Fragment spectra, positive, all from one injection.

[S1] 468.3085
strong (>30%): 327.2888
medium (5-30%): 328.2921 62.0608 [C2H8NO+] 155.0103 [C3H8O5P+] 296.2947 [C19H38NO+]
weak (<5%): 407.2552
-> Fragments are those of a lysophosphatidylethanolamine. Mass fits LPE 17:0, C22H46NO7P, as [M+H]+. It comes off at 1023 s.

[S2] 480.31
strong (>30%): 339.2889 461.4274
medium (5-30%): 340.2924 423.3738 480.3130 [C23H47NO7P+ (precursor)] 325.2740 [C20H37O3+] 462.4324 69.0456 424.3793
weak (<5%): 227.1575 168.0788 [C5H15NO3P+] 184.0741 104.1076 89.0604 429.3795 396.8365 238.0990 95.0857
-> LPE 18:1, C23H46NO7P, [M+H]+; lysophosphatidylethanolamine by its class-specific fragments. The chain is known only by its carbons and double bonds. It comes off at 1024 s.

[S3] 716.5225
strong (>30%): 575.5027 576.5065
medium (5-30%): 95.0860 [C7H11+] 83.0861 [C6H11+] 81.0704 [C6H9+] 265.2527 [C18H33O+] 237.2210 [C16H29O+] 109.1015 [C8H13+] 121.1013 [C9H13+] 97.1016 [C7H13+] 135.1170 [C10H15+] 69.0706 [C5H9+]
weak (<5%): 111.1171 [C8H15+] 149.1330 [C11H17+] 67.0551 123.1173 137.1331 219.2110
-> Level 3: PE 34:2 | C39H74NO8P | [M+H]+. It comes off at 1027 s.

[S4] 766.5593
strong (>30%): 577.5181 578.5216
medium (5-30%): 95.0860 [C7H11+] 265.2529 [C18H33O+] 239.2367 [C16H31O+] 109.1013 [C8H13+] 81.0704 [C6H9+] 83.0860 [C6H11+] 123.1170 [C9H15+]
weak (<5%): 576.5068 97.1019 [C7H13+] 198.9748 69.0706 71.0863 313.2743 85.1017 135.1170
-> Lipid: PG 34:1 (C40H77O10P, [M+NH4]+). It comes off at 1029 s.

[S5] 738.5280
strong (>30%): 549.4865 550.4902
medium (5-30%): 164.0082 237.2212 [C16H29O+] 120.9660 597.4860 [C32H70O7P+] 575.5021 95.0860 [C7H11+] 81.0704 [C6H9+] 239.2352 83.0860 [C6H11+]
weak (<5%): 576.5058 109.1016 69.0705 311.2571 598.4874 313.2729 57.0705
-> [M+NH4]+ of PG 32:1, C38H73O10P (rule-based lipid annotation). Only the total of carbons and double bonds is known. It comes off at 1030 s.

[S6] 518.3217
strong (>30%): 104.1073 [C5H14NO+] 459.2444
medium (5-30%): 195.0025 146.9816 [C2H5NaO4P+] 460.2489 86.0969 [C5H12N+] 313.2735 [C19H37O3+] 518.3220 [C24H50NNaO7P+ (precursor)] 325.2730
weak (<5%): 459.1826 92.1060 105.1105 382.3116
-> [M+Na]+ of LPC 16:0, C24H50NO7P; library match, given at the level the spectrum supports. It comes off at 1030 s.

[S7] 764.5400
strong (>30%): 575.5030 [C37H67O4+] 576.5066
medium (5-30%): 198.9738 577.5188 [C37H69O4+] 265.2535 [C18H33O+] 311.2575
weak (<5%): 237.2201 109.1010
-> PG 34:2, C40H75O10P, [M+NH4]+; phosphatidylglycerol (or its isomer BMP) by its class-specific fragments. It comes off at 1031 s.

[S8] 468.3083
strong (>30%): 327.2886
medium (5-30%): 328.2922 62.0608 [C2H8NO+] 296.2951 [C19H38NO+] 155.0100 [C3H8O5P+]
weak (<5%): 95.0860 89.0601 99.0443 104.1074 133.0860 198.0515 407.2533 216.0626
-> Level 3: LPE 17:0 | C22H46NO7P | [M+H]+. It comes off at 1033 s.

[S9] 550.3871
strong (>30%): 184.0730 [C5H15NO4P+] 104.1073 [C5H14NO+] 533.2792
medium (5-30%): 532.3756 [C28H55NO6P+] 81.0705 [C6H9+] 185.0760 57.0706 [C4H9+]
weak (<5%): 86.0968 [C5H12N+] 95.0861 83.0861 67.0549
-> LPC 20:1, C28H56NO7P, [M+H]+; lysophosphatidylcholine by its class-specific fragments. It comes off at 1034 s.

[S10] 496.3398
strong (>30%): 184.0731 [C5H15NO4P+] 104.1073 [C5H14NO+]
medium (5-30%): 496.3356 [C24H51NO7P+ (precursor)] 325.2726 478.3286 185.0769
weak (<5%): 86.0968 [C5H12N+] 105.1105 479.3333 313.2729
-> Lipid: LPC 16:0 (C24H50NO7P, [M+H]+). It comes off at 1035 s.

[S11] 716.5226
strong (>30%): 575.5026 576.5057
medium (5-30%): 95.0859 [C7H11+] 81.0704 [C6H9+] 237.2210 [C16H29O+] 97.1015 [C7H13+] 265.2515 121.1013 [C9H13+] 83.0860 [C6H11+] 135.1167 [C10H15+] 109.1013 [C8H13+] 69.0706 [C5H9+]
weak (<5%): 149.1325 [C11H17+] 111.1169 [C8H15+] 67.0548 [C5H7+] 123.1171 [C9H15+] 280.2626 137.1321
-> Level 3: PE 34:2 | C39H74NO8P | [M+H]+. It comes off at 1038 s.

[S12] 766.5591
strong (>30%): 577.5178 578.5213
medium (5-30%): 95.0859 [C7H11+] 83.0860 [C6H11+] 265.2519 239.2368 [C16H31O+] 576.5068 109.1017 [C8H13+]
weak (<5%): 313.2744 [C19H37O3+] 81.0706 [C6H9+] 57.0708 [C4H9+] 97.1017 [C7H13+] 123.1173 67.0551 71.0864 111.1170 69.0708
-> Fragments are those of a phosphatidylglycerol (or its isomer BMP). Mass fits PG 34:1, C40H77O10P, as [M+NH4]+. It comes off at 1040 s.

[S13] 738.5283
strong (>30%): 549.4863 550.4904
medium (5-30%): 164.0081 120.9661 597.4848 [C32H70O7P+] 237.2221 [C16H29O+] 575.5033 [C37H67O4+] 81.0708 [C6H9+] 95.0862 [C7H11+] 311.2594 [C19H35O3+] 109.1017 [C8H13+]
weak (<5%): 576.5079 97.1020 549.5682 69.0707 239.2371 123.1171 111.1166
-> Lipid: PG 32:1 (C38H73O10P, [M+NH4]+). It comes off at 1042 s.

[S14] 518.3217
strong (>30%): 104.1073 [C5H14NO+] 459.2458
medium (5-30%): 195.0031 146.9815 [C2H5NaO4P+] 86.0971 [C5H12N+] 460.2485 518.3245 [C24H50NNaO7P+ (precursor)] 313.2737 [C19H37O3+]
weak (<5%): 105.1106 325.2746 405.6531 83.0861 169.9407 119.1112
-> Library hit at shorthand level: LPC 16:0 | C24H50NO7P | [M+Na]+. Branching and the place of the chain on the backbone are not determined. It comes off at 1043 s.

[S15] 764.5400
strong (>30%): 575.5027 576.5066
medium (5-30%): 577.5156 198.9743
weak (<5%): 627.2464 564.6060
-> Fragments are those of a phosphatidylglycerol (or its isomer BMP). Mass fits PG 34:2, C40H75O10P, as [M+NH4]+. It comes off at 1044 s.

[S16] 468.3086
strong (>30%): 327.2887 321.1693 149.0232 [C8H5O3+]
medium (5-30%): 235.0960 328.2923 62.0607 [C2H8NO+] 69.0705 [C5H9+] 155.0102 [C3H8O5P+] 104.1072 89.0603 [C4H9O2+] 133.0859 [C6H13O3+] 217.0861 [C13H13O3+] 105.0914 [C5H13O2+]
weak (<5%): 58.0659 [C3H8N+] 296.2956 [C19H38NO+] 313.2726 87.0808 [C5H11O+] 85.0289
-> Lipid: LPE 17:0 (C22H46NO7P, [M+H]+). It comes off at 1044 s.

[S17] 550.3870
strong (>30%): 184.0729 [C5H15NO4P+] 533.2788 104.1071 [C5H14NO+]
medium (5-30%): 370.3321 [C22H44NO3+] 95.0861 [C7H11+] 83.0863 [C6H11+] 532.3763 [C28H55NO6P+]
weak (<5%): 57.0707 86.0969 92.0991 185.0765 81.0704 550.3884 [C28H57NO7P+ (precursor)] 97.1018 123.1176 121.1011
-> LPC 20:1, C28H56NO7P, [M+H]+; lysophosphatidylcholine by its class-specific fragments. Double-bond position and branching are not determined. It comes off at 1047 s.

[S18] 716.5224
strong (>30%): 575.5023 576.5060
medium (5-30%): 95.0859 [C7H11+] 81.0704 [C6H9+] 237.2210 [C16H29O+] 121.1015 [C9H13+] 265.2520 97.1014 [C7H13+] 135.1166 [C10H15+] 83.0860 [C6H11+] 109.1015 [C8H13+] 69.0705 [C5H9+]
weak (<5%): 111.1172 [C8H15+] 123.1168 [C9H15+] 149.1324 [C11H17+] 67.0548 [C5H7+] 247.2411 107.0859
-> Fragments are those of a phosphatidylethanolamine. Mass fits PE 34:2, C39H74NO8P, as [M+H]+. Sum composition; the individual chains are not resolved. It comes off at 1048 s.

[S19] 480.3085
strong (>30%): 339.2887 340.2923
medium (5-30%): 461.4274 85.0290 [C4H5O2+] 423.3765 62.0607 [C2H8NO+] 462.4317 69.0454 155.0103 [C3H8O5P+] 92.1059
weak (<5%): 227.1576 225.1408 339.2459 104.1070 424.3753 421.3561 421.2917
-> LPE 18:1, C23H46NO7P, [M+H]+; lysophosphatidylethanolamine by its class-specific fragments. The chain is known only by its carbons and double bonds. It comes off at 1049 s.

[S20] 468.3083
strong (>30%): 327.2890
medium (5-30%): 328.2918 89.0602 [C4H9O2+] 62.0607 [C2H8NO+] 104.1074 85.0290 [C4H5O2+] 133.0860 [C6H13O3+] 155.0102 [C3H8O5P+] 283.1749 58.0659 [C3H8N+]
weak (<5%): 95.0861 81.0704 313.2733 281.1898 83.0860 296.2960 109.1013 92.0999
-> [M+H]+ of LPE 17:0, C22H46NO7P (rule-based lipid annotation). It comes off at 1055 s.

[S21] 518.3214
strong (>30%): 104.1074 [C5H14NO+] 459.2443 195.0027
medium (5-30%): 460.2520 146.9816 [C2H5NaO4P+] 313.2728 86.0968 [C5H12N+] 518.3242 [C24H50NNaO7P+ (precursor)]
weak (<5%): 325.2728 87.0444 101.0597 394.6711 473.8056 66.0388 146.0068 57.9615 58.9101
-> LPC 16:0, C24H50NO7P, [M+Na]+ (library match). It comes off at 1055 s.

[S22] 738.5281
strong (>30%): 549.4868 164.0080 550.4904
medium (5-30%): 120.9660 597.4835 575.5046 [C37H67O4+] 95.0860 [C7H11+] 237.2204 92.1064 598.4871
weak (<5%): 109.1014 [C8H13+] 121.1016 [C9H13+] 83.0859 [C6H11+] 97.1016 81.0705 239.2372 123.1164 405.9666
-> Lipid: PG 32:1 (C38H73O10P, [M+NH4]+). It comes off at 1055 s.

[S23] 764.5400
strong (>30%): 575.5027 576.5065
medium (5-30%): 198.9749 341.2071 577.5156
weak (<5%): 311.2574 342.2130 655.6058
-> Fragments are those of a phosphatidylglycerol (or its isomer BMP). Mass fits PG 34:2, C40H75O10P, as [M+NH4]+. Only the total of carbons and double bonds is known. It comes off at 1056 s.

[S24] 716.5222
strong (>30%): 575.5026 576.5054
medium (5-30%): 81.0704 [C6H9+] 95.0860 [C7H11+] 237.2206 97.1015 [C7H13+] 135.1167 [C10H15+] 265.2521 121.1014 [C9H13+] 109.1015 [C8H13+] 83.0862 [C6H11+] 69.0705 [C5H9+]
weak (<5%): 123.1170 [C9H15+] 67.0549 [C5H7+] 280.2643 111.1170
-> phosphatidylethanolamine; PE 34:2; C39H74NO8P; [M+H]+. Only the total of carbons and double bonds is known. It comes off at 1059 s.

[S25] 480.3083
strong (>30%): 339.2884 461.4288 423.3743
medium (5-30%): 340.2926 462.4340 227.1580 89.0605 [C4H9O2+] 69.0456 62.0609 [C2H8NO+] 424.3801 71.0864 [C5H11+] 85.0290 [C4H5O2+] 85.1018 [C6H13+]
weak (<5%): 421.3617 310.1259 133.0863 [C6H13O3+] 95.0861 [C7H11+] 216.0626
-> Level 3: LPE 18:1 | C23H46NO7P | [M+H]+. It comes off at 1059 s.

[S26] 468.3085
strong (>30%): 327.2888 104.1073 89.0601 [C4H9O2+]
medium (5-30%): 328.2917 133.0859 [C6H13O3+] 85.0289 [C4H5O2+] 450.2197 62.0607 [C2H8NO+] 283.1746 313.2731 235.0955 177.1123 [C8H17O4+] 92.1057 155.0099 [C3H8O5P+] 69.0705 [C5H9+]
weak (<5%): 451.2243 58.0659 [C3H8N+] 296.2935
-> [M+H]+ of LPE 17:0, C22H46NO7P (rule-based lipid annotation). The spectrum gives chain length, not branching or attachment site. It comes off at 1066 s.

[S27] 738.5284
strong (>30%): 549.4874 [C35H65O4+] 550.4904 164.0084
medium (5-30%): 120.9664 597.4844 598.4849 237.2215 [C16H29O+] 575.5040 [C37H67O4+] 95.0861 [C7H11+]
weak (<5%): 81.0705 [C6H9+] 97.1017 [C7H13+] 109.1011 239.2358 121.1014 83.0858 620.2538 57.0708 83.9891
-> Fragments are those of a phosphatidylglycerol (or its isomer BMP). Mass fits PG 32:1, C38H73O10P, as [M+NH4]+. Sum composition; the individual chains are not resolved. It comes off at 1068 s.

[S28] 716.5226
strong (>30%): 575.5031 [C37H67O4+] 576.5054
medium (5-30%): 95.0861 [C7H11+] 81.0705 [C6H9+] 83.0861 [C6H11+] 97.1017 [C7H13+] 237.2204 135.1169 [C10H15+] 265.2506 121.1013 [C9H13+] 109.1016 [C8H13+] 69.0706 [C5H9+]
weak (<5%): 149.1326 280.2627 111.1175 67.0548 71.0863 93.0703
-> phosphatidylethanolamine; PE 34:2; C39H74NO8P; [M+H]+. It comes off at 1070 s.

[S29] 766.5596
strong (>30%): 577.5183 578.5218
medium (5-30%): 95.0859 [C7H11+] 97.1015 [C7H13+]
weak (<5%): 313.2722 265.2532 239.2366 83.0857 198.9742 109.1017 92.1003 81.0703 576.5072 69.0705 121.1009 89.0602 133.0858 85.1017
-> Lipid: PG 34:1 (C40H77O10P, [M+NH4]+). Only the total of carbons and double bonds is known. It comes off at 1072 s.

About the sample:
Sample origin: Theonella swinhoei
Acquired on: Q Exactive
Preparation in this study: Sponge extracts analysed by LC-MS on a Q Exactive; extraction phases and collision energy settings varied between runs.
Run details: material: sponge tissue
Study: Theonella swinhoei (white chemotype)
Repository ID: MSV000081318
